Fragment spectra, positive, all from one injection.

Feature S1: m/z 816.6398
strong (>30%): 89.0597 [C4H9O2+]
medium (5-30%): 85.1014 [C6H13+] 87.0442 [C4H7O2+] 133.0857 [C6H13O3+] 671.0566 688.1616
weak (<5%): 80.0720 85.1067 107.0617 219.7636
Likely formula C42H86O13 ([M+NH4]+, ion C42H90NO13+). Class: Organooxygen compounds. tR 320 s.
Structure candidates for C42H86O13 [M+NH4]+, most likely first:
CCCCCCCCCCCCCCCCCCOCCOCCOCCOCCOCCOCCOCCOCCOCCOCCOCCOCCO: 30%
none of these: 70%

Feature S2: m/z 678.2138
strong (>30%): 414.0041 440.0194 [C19H8ClFN5O5+] 678.2138 [precursor]
medium (5-30%): 97.0284 294.9669 378.0462 380.0434 426.0042 427.0117 430.0791 432.0740 453.0270 [C15H8ClF2N8O5+] 494.0732 [C22H16ClF3N3O5+] 496.0711 [C17H13ClF2N9O5+] 524.1143 542.1286 544.1284 622.2290 [C27H32ClF3N9O3+ (C2O2 lost)] 624.2260 640.2396 642.2387 [C29H31F3N9O5+ (HCl lost)] 660.2042 [C29H30ClF3N9O4+ (H2O lost)]
Ion C29H32ClF3N9O5+; neutral C29H31ClF3N9O5, RDBE 17; structure open. tR 325 s.

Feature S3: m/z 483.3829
strong (>30%): 341.2108 [C22H29O3+] 383.2576 [C25H35O3+] 385.2733 [C25H37O3+ (C7H14 lost)] 483.3827 [precursor]
medium (5-30%): 313.1791 [C20H25O3+] 323.2002 339.2316 [C23H31O2+] 367.2628 [C25H35O2+] 481.3668
weak (<5%): 216.1143 229.1221 243.1379 283.1323 285.1480 299.1632 301.1791 [C19H25O3+] 315.1949 [C20H27O3+] 325.2150 338.2235 355.2264 [C23H31O3+] 369.2404 384.2654
Formula C32H50O3 ([M+H]+), rings plus double bonds: 8. No structure assigned. tR 333 s.

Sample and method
Species: Pseudomonas
Acquired on: Q Exactive
Method: collision energy 40
Fraction: 21
Title: Fractions Pseudomonas
